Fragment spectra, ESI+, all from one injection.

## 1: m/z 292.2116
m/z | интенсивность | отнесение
56.0500 | 60 | C3H6N+
60.0449 | 617 | C2H6NO+
81.0701 | 49 | C6H9+
93.0700 | 54 | C7H9+
95.0856 | 43 | C7H11+
119.0857 | 39 | C9H11+
121.1012 | 33 | C9H13+
220.1701 | 74 | C14H22NO+ loss of H8O4
221.1539 | 88 | C14H21O2+ loss of H9NO3
238.1803 | 120 | C14H24NO2+ loss of 3 H2O
239.1640 | 61 | C14H23O3+ loss of 2 H2O + NH3
256.1908 | 244 | C14H26NO3+ loss of 2 H2O
274.2012 | 262 | C14H28NO4+ loss of H2O
292.2116 | 999 | C14H30NO5+ (precursor)
-> C14H30NO5+; most likely C14H29NO5 as [M+H]+. No structure assigned. (p = 0.98). It comes off at 134 s.

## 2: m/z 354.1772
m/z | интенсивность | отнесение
55.0548 | 97 | C4H7+
83.0858 | 156 | C6H11+
84.0811 | 52 | 
85.0286 | 183 | C4H5O2+
97.1014 | 495 | C7H13+
107.0857 | 66 | C8H11+
125.0963 | 999 | C8H13O+
133.1014 | 83 | C10H13+
141.0183 | 67 | C6H5O4+
143.1069 | 785 | C8H15O2+
150.0916 | 104 | C9H12NO+
161.1176 | 171 | C8H17O3+
196.0969 | 192 | 
336.1794 | 54 | 
-> C14H28NO9+; most likely C14H24O9 as [M+NH4]+. No structure assigned. (p = 0.98). It comes off at 153 s.

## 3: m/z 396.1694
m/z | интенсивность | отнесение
61.0112 | 60 | C2H5S+
83.0857 | 46 | C6H11+
85.0286 | 47 | C4H5O2+
97.1013 | 176 | C7H13+
107.0857 | 29 | 
115.0578 | 45 | C6H11S+
125.0962 | 355 | C8H13O+
141.0184 | 33 | 
143.1069 | 150 | C8H15O2+
203.1102 | 999 | C10H19O2S+
204.1134 | 52 | 
219.1012 | 31 | 
220.1370 | 266 | C10H22NO2S+
379.1421 | 27 | 
-> Ion formula probably C16H30NO8S+. (p = 0.78). It comes off at 153 s.

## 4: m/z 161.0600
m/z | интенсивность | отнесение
57.0705 | 172 | 
72.0813 | 61 | 
76.0397 | 80 | 
79.0546 | 54 | C6H7+ loss of C4H2O2
91.0544 | 53 | C7H7+ loss of C3H2O2
100.0758 | 110 | 
103.0544 | 72 | C8H7+ loss of C2H2O2
105.0337 | 657 | C7H5O+ loss of C3H4O
105.0700 | 142 | C8H9+ loss of C2O2
118.0415 | 208 | C8H6O+•
118.0653 | 201 | 
133.0650 | 934 | C9H9O+ loss of CO
134.0966 | 131 | 
161.0600 | 999 | C10H9O2+ (precursor)
-> The ion is C10H9O2+. (p = 1.00). It comes off at 150 s.

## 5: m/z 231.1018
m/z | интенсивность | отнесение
81.0701 | 39 | C6H9+
85.1014 | 49 | 
93.0700 | 68 | C7H9+
95.0857 | 64 | 
107.0493 | 469 | C7H7O+
109.0649 | 57 | C7H9O+
113.0962 | 72 | 
121.0649 | 634 | C8H9O+
125.0599 | 83 | C7H9O2+
135.1169 | 82 | 
137.0599 | 999 | C8H9O2+ loss of C6H6O
177.1277 | 47 | 
195.1381 | 46 | 
231.1017 | 241 | C14H15O3+ (precursor)
-> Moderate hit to Dihydroresveratrol, Oc1ccc(CCc2cc(O)cc(O)c2)cc1; C14H14O3 as [M+H]+. The formula is firmer than the structure. It comes off at 155 s.

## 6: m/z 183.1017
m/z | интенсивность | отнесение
67.0547 | 210 | C5H7+
91.0543 | 220 | C7H7+ loss of C3H8O3
93.0700 | 249 | C7H9+ loss of C3H6O3
95.0856 | 550 | C7H11+ loss of C3H4O3
109.0649 | 485 | C7H9O+ loss of C3H6O2
109.1013 | 417 | C8H13+ loss of C2H2O3
113.9638 | 397 | 
119.0857 | 686 | C9H11+ loss of CH2O2 + H2O
123.0805 | 227 | C8H11O+ loss of C2H4O2
131.9744 | 184 | 
137.0963 | 999 | C9H13O+ loss of CH2O2
147.0806 | 197 | C10H11O+ loss of 2 H2O
165.0913 | 530 | C10H13O2+ loss of H2O
183.1021 | 339 | C10H15O3+ (precursor)
-> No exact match. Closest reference: Dihydroactinidiolide, CC1(C)CCCC2(C)OC(=O)C=C12 ([M+H]+ 181.1223), shifted by +1.9793 (+O -CH2). Formula C10H14O3, [M+H]+. Treat the relationship as a lead only. It comes off at 136 s.

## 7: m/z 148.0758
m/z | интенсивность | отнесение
79.0545 | 247 | C6H7+ loss of C3H3NO
84.0446 | 999 | C4H6NO+ loss of C5H4
91.0543 | 119 | C7H7+ loss of C2H3NO
93.0700 | 374 | C7H9+ loss of C2HNO
95.0493 | 145 | C6H7O+ loss of C3H3N
102.0551 | 287 | 
105.0337 | 167 | C7H5O+ loss of C2H5N
105.0700 | 178 | C8H9+ loss of HNCO
107.0857 | 306 | 
121.1013 | 170 | 
125.0599 | 395 | 
130.0501 | 311 | 
131.0856 | 111 | 
148.0758 | 709 | C9H10NO+ (precursor)
-> The ion is C9H10NO+. (p = 0.99). It comes off at 127 s.

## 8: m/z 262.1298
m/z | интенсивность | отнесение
73.0288 | 36 | 
81.0701 | 38 | 
98.0238 | 57 | C4H4NO2+
100.0394 | 42 | C4H6NO2+
116.0344 | 68 | C4H6NO3+
116.0707 | 245 | C5H10NO2+
120.0809 | 211 | C8H10N+
124.0759 | 75 | C7H10NO+
142.0865 | 96 | C7H12NO2+
157.0764 | 98 | 
175.0868 | 56 | 
184.0970 | 128 | C9H14NO3+ loss of C2H6O3
202.1076 | 999 | C9H16NO4+ loss of C2H4O2
203.1109 | 50 | 
-> C11H20NO6+; most likely C11H19NO6 as [M+H]+. No structure assigned. (p = 0.97). It comes off at 115 s.
Chance of each structure for C11H19NO6 [M+H]+: CC(=O)OCC(C)(C)C(O)C(=O)NCCC(=O)O (in silico), p=0.12; CC(=O)OC(=O)CCNC(=O)C(O)C(C)(C)CO, p=0.05; none of these, p=0.83

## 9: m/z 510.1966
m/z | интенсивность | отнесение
85.0286 | 26 | 
107.0493 | 116 | C7H7O+
133.0650 | 266 | C9H9O+
141.0184 | 34 | 
145.0653 | 44 | C10H9O+
161.0601 | 26 | 
187.0757 | 152 | C12H11O2+
205.0863 | 140 | C12H13O3+
239.1074 | 28 | 
253.0835 | 38 | 
263.1069 | 124 | C18H15O2+
281.1172 | 999 | C18H17O3+
282.1204 | 56 | 
299.1272 | 41 | C18H19O4+
-> C24H32NO11+; most likely C24H28O11 as [M+NH4]+. No structure assigned. (p = 0.98). It comes off at 138 s.

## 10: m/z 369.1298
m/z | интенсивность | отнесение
100.0758 | 272 | C5H10NO+
130.0653 | 528 | C9H8N+
131.0688 | 21 | 
169.1338 | 152 | C9H17N2O+
176.0709 | 999 | C10H10NO2+
177.0744 | 40 | 
-> C16H21N2O8+; most likely C16H17NO8 as [M+NH4]+. No structure assigned. (p = 0.99). It comes off at 140 s.
Chance of each structure for C16H17NO8 [M+NH4]+: Indolylacetylglucuronide, O=C(Cc1c[nH]c2ccccc12)OC1OC(C(=O)O)C(O)C(O)C1O, p=0.18; O=C(O)Cc1cn(C2OC(C(=O)O)C(O)C(O)C2O)c2ccccc12 (in silico), p=0.04; none of these, p=0.78

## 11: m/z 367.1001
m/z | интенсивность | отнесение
81.0702 | 66 | C6H9+
99.0806 | 193 | C6H11O+
134.0273 | 65 | 
145.1014 | 300 | C11H13+
155.1067 | 97 | C9H15O2+
173.0965 | 316 | C12H13O+
173.1174 | 217 | C9H17O3+
191.0683 | 999 | C9H12NaO3+
191.1051 | 105 | C10H16NaO2+
199.0216 | 49 | C6H8NaO6+
199.0426 | 61 | 
238.0393 | 49 | 
285.1530 | 59 | 
367.0997 | 95 | C15H20NaO9+ (precursor)
-> C15H20NaO9+; most likely C15H20O9 as [M+Na]+. No structure assigned. (p = 0.97). It comes off at 145 s.

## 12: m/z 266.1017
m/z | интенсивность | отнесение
84.0446 | 162 | C4H6NO+
91.0544 | 130 | C7H7+
101.0235 | 126 | C4H5O3+
120.0810 | 735 | C8H10N+
129.0660 | 87 | 
130.0501 | 715 | C5H8NO3+
136.0759 | 109 | C8H10NO+
147.0766 | 73 | 
163.0756 | 92 | C10H11O2+
166.0865 | 144 | C9H12NO2+
191.0705 | 999 | C11H11O3+ loss of C2H5NO2
202.0864 | 244 | C12H12NO2+ loss of CH2O2 + H2O
220.0971 | 70 | C12H14NO3+ loss of CH2O2
248.0918 | 61 | C13H14NO4+ loss of H2O
-> C13H16NO5+; most likely C13H15NO5 as [M+H]+. No structure assigned. (p = 0.96). It comes off at 139 s.
Chance of each structure for C13H15NO5 [M+H]+: N-succinyl-phenylalanine, O=C(O)CCC(=O)NC(Cc1ccccc1)C(=O)O, p=0.47; none of these, p=0.53

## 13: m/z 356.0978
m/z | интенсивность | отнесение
73.0288 | 40 | 
85.0287 | 99 | C4H5O2+
95.0129 | 24 | 
113.0235 | 52 | C5H5O3+
131.0341 | 47 | C5H7O4+
134.0603 | 33 | 
141.0185 | 127 | C6H5O4+
152.0708 | 40 | 
159.0292 | 29 | 
162.0553 | 127 | C9H8NO2+
164.0709 | 67 | C9H10NO2+
180.0658 | 999 | C9H10NO3+
181.0692 | 41 | 
356.0975 | 32 | C15H18NO9+ (precursor)
-> The ion is C15H18NO9+. Class: Organooxygen compounds. (p = 1.00). It comes off at 119 s.

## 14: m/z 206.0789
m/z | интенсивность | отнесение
91.0543 | 88 | C7H7+
95.0856 | 70 | C7H11+
103.0544 | 71 | C8H7+
131.0494 | 674 | C9H7O+ loss of H6NNaO2
133.1012 | 69 | 
146.0605 | 86 | C9H8NO+ loss of H5NaO2
147.0807 | 106 | 
149.0965 | 79 | 
159.0444 | 147 | 
160.0758 | 161 | 
161.0963 | 75 | 
164.0706 | 173 | C9H10NO2+ loss of H3NaO
188.0705 | 84 | 
206.0792 | 999 | C9H13NNaO3+ (precursor)
-> The ion is C9H13NNaO3+. Class: Carboxylic acids and derivatives. Another ion of the same compound would help confirm this. (p = 0.98). It comes off at 121 s.

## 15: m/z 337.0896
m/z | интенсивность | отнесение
85.0286 | 643 | C4H5O2+
94.0653 | 340 | 
100.0758 | 201 | 
130.0500 | 131 | 
131.0528 | 143 | 
148.0759 | 513 | 
161.0577 | 838 | C8H10NaO2+
169.1336 | 132 | 
176.0709 | 505 | 
181.0109 | 289 | C6H6NaO5+
194.0815 | 130 | 
199.0215 | 999 | C6H8NaO6+
278.1020 | 159 | 
337.0903 | 542 | C14H18NaO8+ (precursor)
-> C14H18NaO8+; most likely C14H18O8 as [M+Na]+. No structure assigned. (p = 0.98). It comes off at 141 s.

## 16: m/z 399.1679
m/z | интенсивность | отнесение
125.0711 | 363 | C6H9N2O+
130.0653 | 90 | C9H8N+
153.0661 | 200 | C7H9N2O2+
159.0922 | 41 | C10H11N2+
172.0762 | 41 | C11H10NO+
187.1119 | 43 | C13H15O+
195.0767 | 999 | C9H11N2O3+
196.0798 | 44 | 
221.0711 | 32 | 
223.0946 | 336 | C10H13N3O3+•
335.1499 | 60 | C19H19N4O2+ loss of CH2O2 + H2O
353.1617 | 152 | C19H21N4O3+ loss of CH2O2
381.1573 | 34 | 
399.1700 | 43 | C20H23N4O5+ (precursor)
-> C20H23N4O5+; most likely C20H22N4O5 as [M+H]+. No structure assigned. (p = 0.99). It comes off at 152 s.
Chance of each structure for C20H22N4O5 [M+H]+: O=C(CC1NC(=O)C2CCCN2C1=O)NC(Cc1c[nH]c2ccccc12)C(=O)O (in silico), p=0.21; none of these, p=0.79

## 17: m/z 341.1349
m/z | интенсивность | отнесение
85.0286 | 92 | C4H5O2+
135.0806 | 30 | 
141.0184 | 89 | C6H5O4+
148.0759 | 999 | C9H10NO+
149.0794 | 46 | 
160.0760 | 38 | 
163.0755 | 30 | 
164.0708 | 52 | C9H10NO2+
172.0759 | 110 | C11H10NO+
190.0865 | 56 | C11H12NO2+
213.0787 | 140 | C13H11NO2+•
244.0971 | 41 | C14H14NO3+ loss of CH7NO4
288.0864 | 38 | 
324.1078 | 41 | C15H18NO7+ loss of NH3
-> C15H21N2O7+; most likely C15H17NO7 as [M+NH4]+. No structure assigned. (p = 1.00). It comes off at 149 s.

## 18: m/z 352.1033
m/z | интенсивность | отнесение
85.0286 | 45 | C4H5O2+
97.0285 | 42 | C5H5O2+
130.0653 | 999 | C9H8N+
141.0183 | 128 | C6H5O4+
144.0809 | 94 | C10H10N+
170.0602 | 41 | C11H8NO+
172.0759 | 309 | C11H10NO+
174.0552 | 37 | 
176.0708 | 816 | C10H10NO2+
188.0708 | 47 | C11H10NO2+
218.0816 | 151 | C12H12NO3+
288.0864 | 68 | C15H14NO5+ loss of CH2O2 + H2O
306.0970 | 42 | C15H16NO6+ loss of CH2O2
316.0816 | 74 | C16H14NO6+ loss of 2 H2O
-> The ion is C16H18NO8+. (p = 1.00). It comes off at 136 s.

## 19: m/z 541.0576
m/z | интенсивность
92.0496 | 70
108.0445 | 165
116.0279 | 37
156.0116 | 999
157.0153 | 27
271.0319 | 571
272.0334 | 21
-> Unassigned. It comes off at 127 s.

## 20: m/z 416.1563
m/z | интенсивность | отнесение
75.0266 | 23 | 
85.0287 | 34 | 
128.1071 | 25 | 
131.0492 | 167 | C9H7O+
137.0599 | 89 | C8H9O2+
141.0183 | 32 | 
145.0650 | 29 | 
161.0601 | 33 | 
163.0757 | 590 | C10H11O2+
164.0791 | 23 | 
177.0913 | 38 | 
205.0863 | 210 | C12H13O3+
223.0970 | 999 | C12H15O4+
224.1003 | 50 | 
-> C18H26NO10+; most likely C18H22O10 as [M+NH4]+. No structure assigned. Class: Organooxygen compounds. (p = 0.99). It comes off at 115 s.
Chance of each structure for C18H22O10 [M+NH4]+: COc1cc(CC2CCC(=O)O2)ccc1OC1OC(C(=O)O)C(O)C(O)C1O, p=0.25; COc1ccc(CC2CCC(=O)O2)cc1OC1OC(C(=O)O)C(O)C(O)C1O, p=0.07; none of these, p=0.68

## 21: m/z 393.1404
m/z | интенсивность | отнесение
57.0341 | 78 | C3H5O+
69.0340 | 127 | C4H5O+
71.0495 | 55 | C4H7O+
75.0444 | 49 | C3H7O2+
81.0337 | 59 | C5H5O+
99.0442 | 131 | C5H7O2+
149.0234 | 47 | C8H5O3+
163.0756 | 48 | C10H11O2+
181.0866 | 45 | C10H13O3+
188.0822 | 55 | C10H10N3O+
259.0826 | 975 | 
260.0871 | 53 | 
375.1290 | 56 | C17H19N4O6+ loss of H2O
393.1411 | 999 | C17H21N4O7+ (precursor)
-> C17H21N4O7+; most likely C17H20N4O7 as [M+H]+. No structure assigned. Class: Pteridines and derivatives. (p = 0.91). It comes off at 140 s.
Chance of each structure for C17H20N4O7 [M+H]+: Cc1cc2nc3c(=O)[nH]c(=O)nc-3n(CC(O)C(O)C(O)CO)c2cc1CO, p=0.19; Riboflavol, Cc1cc2nc3c(=O)n(O)c(=O)nc-3n(CC(O)C(O)C(O)CO)c2cc1C, p=0.16; Cc1cc2c(nc3c(=O)[nH]c(=O)nc-3n2CC(O)C(O)C(O)CO)c(O)c1C (in silico), p=0.09; Cc1cc2c(cc1C)[n+]([O-])c1c(=O)[nH]c(=O)nc-1n2CC(O)C(O)C(O)CO, p=0.05; Cc1cc2nc3c(=O)[nH]c(=O)nc-3n(CC(O)C(O)C(O)CO)c2c(O)c1C (in silico), p=0.04; none of these, p=0.47

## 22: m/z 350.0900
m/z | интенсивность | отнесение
69.0339 | 29 | 
85.0287 | 71 | C4H5O2+
130.0653 | 93 | C9H8N+
135.0443 | 40 | C8H7O2+
146.0603 | 393 | C9H8NO+
174.0553 | 999 | C10H8NO2+
175.0589 | 47 | 
181.0176 | 31 | 
199.0280 | 71 | 
262.9900 | 87 | 
281.0002 | 94 | 
314.0655 | 67 | C16H12NO6+ loss of 2 H2O
332.0767 | 111 | C16H14NO7+ loss of H2O
350.0879 | 122 | C16H16NO8+ (precursor)
-> C16H16NO8+; most likely C16H15NO8 as [M+H]+. No structure assigned. (p = 0.95). It comes off at 125 s.

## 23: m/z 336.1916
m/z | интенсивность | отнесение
60.0813 | 46 | C3H10N+
85.0287 | 697 | C4H5O2+
86.0967 | 744 | C5H12N+
120.0810 | 999 | C8H10N+
121.0845 | 37 | 
125.0235 | 243 | C6H5O3+
158.1178 | 39 | 
175.0393 | 32 | 
193.0499 | 125 | C10H9O4+
223.1083 | 220 | C11H15N2O3+
233.1652 | 447 | C14H21N2O+
234.1681 | 30 | 
261.1600 | 90 | C15H21N2O2+ loss of C2H5NO2
277.0706 | 108 | 
-> C17H26N3O4+; most likely C17H25N3O4 as [M+H]+. No structure assigned. (p = 0.97). It comes off at 156 s.
Chance of each structure for C17H25N3O4 [M+H]+: Ile-Phe-Gly, CCC(C)C(N)C(=O)NC(Cc1ccccc1)C(=O)NCC(=O)O, p=0.48; none of these, p=0.52

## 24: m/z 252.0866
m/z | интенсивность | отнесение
84.0447 | 45 | C4H6NO+
105.0337 | 354 | C7H5O+
117.0336 | 46 | C8H5O+
130.0501 | 38 | 
145.0287 | 389 | C9H5O2+
149.0599 | 23 | 
177.0549 | 999 | C10H9O3+ loss of C2H5NO2
178.0583 | 56 | 
234.0582 | 23 | 
-> The ion is C12H14NO5+. (p = 1.00). It comes off at 116 s.

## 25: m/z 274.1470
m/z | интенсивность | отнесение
79.0545 | 47 | C6H7+
93.0701 | 494 | C7H9+
95.0858 | 70 | C7H11+
97.0650 | 84 | C6H9O+
107.0857 | 578 | C8H11+
109.1014 | 89 | C8H13+
122.0271 | 100 | C3H8NO2S+
133.1014 | 106 | C10H13+
135.1170 | 999 | C10H15+
153.1277 | 169 | C10H17O+
167.0892 | 114 | C10H15S+
256.1369 | 59 | C13H22NO2S+ loss of H2O
257.1201 | 61 | C13H21O3S+ loss of NH3
274.1482 | 52 | C13H24NO3S+ (precursor)
-> The ion is C13H24NO3S+. (p = 0.99). It comes off at 132 s.

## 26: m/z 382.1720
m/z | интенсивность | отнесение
55.0548 | 39 | 
85.0286 | 32 | 
97.1013 | 406 | C7H13+
114.0663 | 46 | 
125.0963 | 230 | C8H13O+
130.0652 | 81 | 
143.1069 | 720 | C8H15O2+
171.1019 | 452 | C9H15O3+
172.0760 | 76 | C11H10NO+
189.1124 | 999 | C9H17O4+
190.1160 | 53 | 
205.0861 | 55 | C12H13O3+
207.0995 | 71 | 
288.0865 | 51 | 
-> C15H28NO10+; most likely C15H24O10 as [M+NH4]+. No structure assigned. (p = 0.97). It comes off at 139 s.

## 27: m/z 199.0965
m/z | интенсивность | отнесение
79.0545 | 65 | C6H7+
91.0544 | 100 | C7H7+
93.0700 | 199 | C7H9+
107.0493 | 71 | C7H7O+ loss of C3H8O3
107.0857 | 228 | C8H11+ loss of C2H4O4
109.0649 | 592 | C7H9O+ loss of C3H6O3
111.0805 | 67 | C7H11O+ loss of C3H4O3
117.0700 | 142 | C9H9+ loss of CH6O4
121.0649 | 68 | C8H9O+ loss of C2H6O3
135.0806 | 999 | C9H11O+ loss of CH2O2 + H2O
153.0912 | 228 | C9H13O2+ loss of CH2O2
163.0756 | 374 | C10H11O2+ loss of 2 H2O
181.0849 | 74 | 
199.0980 | 85 | C10H15O4+ (precursor)
-> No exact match. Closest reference: Alyxialactone, CC1C(O)CC2C(CO)C(=O)OCC12 ([M+H]+ 201.1121), shifted by -2.0157 (-H2). Formula C10H14O4, [M+H]+. Treat the relationship as a lead only. It comes off at 111 s.

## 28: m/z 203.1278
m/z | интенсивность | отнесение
55.0548 | 89 | C4H7+
67.0547 | 98 | C5H7+
79.0545 | 294 | C6H7+
81.0701 | 194 | C6H9+
93.0700 | 116 | C7H9+
97.1013 | 242 | C7H13+
107.0857 | 999 | C8H11+ loss of C2H8O4
121.1013 | 425 | C9H13+ loss of CH6O4
125.0599 | 180 | C7H9O2+ loss of C3H10O2
125.0963 | 938 | C8H13O+ loss of C2H6O3
143.0705 | 77 | C7H11O3+ loss of C3H8O
149.0963 | 148 | C10H13O+ loss of 3 H2O
167.1069 | 303 | C10H15O2+ loss of 2 H2O
185.1174 | 144 | 
-> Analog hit: 2-[(2R,5S)-5-[(2S)-2-hydroxybutyl]oxolan-2-yl]propanoic acid | CCC(O)CC1CCC(C(C)C(=O)O)O1 | [M+H]+ | delta -14.0157 | -CH2. Likely C10H18O4, observed as [M+H]+. Reads as one CH2 fewer (demethylated form or lower homolog). The link is tentative. It comes off at 148 s.

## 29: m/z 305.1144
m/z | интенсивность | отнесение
60.0813 | 78 | 
85.0286 | 657 | 
101.0235 | 154 | C4H5O3+
130.0653 | 379 | C9H8N+
132.0809 | 76 | C9H10N+
146.0603 | 325 | C9H8NO+
159.0919 | 626 | C10H11N2+
170.0602 | 90 | C11H8NO+
180.1021 | 179 | 
188.0708 | 999 | C11H10NO2+
205.0975 | 87 | C11H13N2O2+
241.0974 | 185 | C14H13N2O2+ loss of CH2O2 + H2O
259.1078 | 389 | C14H15N2O3+ loss of CH2O2
287.1021 | 91 | C15H15N2O4+ loss of H2O
-> Tentative: 2-(3-carboxypropanoylamino)-3-indol-3-ylpropanoic acid (C15H16N2O5, [M+H]+), O=C(O)CCC(O)=NC(Cc1c[nH]c2ccccc12)C(=O)O, or a close isomer. It comes off at 152 s.

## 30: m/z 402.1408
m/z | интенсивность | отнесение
70.0655 | 33 | 
86.0966 | 243 | 
116.0707 | 149 | 
123.0441 | 80 | C7H7O2+
131.0491 | 51 | C9H7O+
147.0442 | 63 | C9H7O2+
149.0600 | 711 | C9H9O2+
150.0634 | 31 | 
163.0755 | 32 | 
191.0705 | 260 | C11H11O3+
202.1077 | 33 | 
209.0811 | 999 | C11H13O4+
210.0846 | 57 | 
214.0873 | 41 | C13H12NO2+
-> The ion is C17H24NO10+. (p = 0.99). It comes off at 111 s.

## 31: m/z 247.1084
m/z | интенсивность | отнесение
84.0447 | 461 | 
91.0544 | 919 | 
129.0660 | 631 | 
130.0505 | 112 | 
130.0652 | 407 | C9H8N+
132.0811 | 91 | C9H10N+
136.0759 | 416 | 
146.0603 | 229 | C9H8NO+
159.0920 | 919 | C10H11N2+ loss of C3H4O3
170.0603 | 123 | C11H8NO+ loss of C2H7NO2
187.0869 | 140 | C11H11N2O+ loss of C2H4O2
188.0709 | 999 | C11H10NO2+ loss of C2H5NO
201.1026 | 675 | C12H13N2O+ loss of CH2O2
205.0977 | 164 | C11H13N2O2+ loss of C2H2O
-> [M+H]+ of C13H14N2O3. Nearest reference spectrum N-Acetyltryptophan, CC(=O)NC(Cc1c[nH]c2ccccc12)C(=O)O; the fit is partial, so an isomer is as likely. It comes off at 150 s.

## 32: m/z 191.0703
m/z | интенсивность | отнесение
105.0701 | 52 | C8H9+ loss of C3H2O3
107.0493 | 45 | C7H7O+ loss of C4H4O2
131.0856 | 73 | 
132.0572 | 41 | 
133.0650 | 38 | C9H9O+ loss of C2H2O2
145.1014 | 83 | 
146.0602 | 36 | 
148.0521 | 139 | C9H8O2+•
160.0521 | 47 | 
163.0756 | 496 | C10H11O2+ loss of CO
163.1119 | 48 | 
173.0959 | 45 | 
176.0471 | 56 | C10H8O3+•
191.0705 | 999 | C11H11O3+ (precursor)
-> The ion is C11H11O3+. (p = 1.00). It comes off at 150 s.

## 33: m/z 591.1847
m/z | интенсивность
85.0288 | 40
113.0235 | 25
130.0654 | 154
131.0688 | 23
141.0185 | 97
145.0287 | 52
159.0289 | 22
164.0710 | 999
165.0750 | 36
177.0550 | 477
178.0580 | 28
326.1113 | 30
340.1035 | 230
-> Unassigned. It comes off at 124 s.

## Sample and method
Organism or sample type: Homo sapiens
MS platform: Q Exactive
Material: urine
Clinical group: healthy
Method: C18 positive ESI, Q Exactive
Extract: methanol
Study: Amerindians UrbanizationGradient
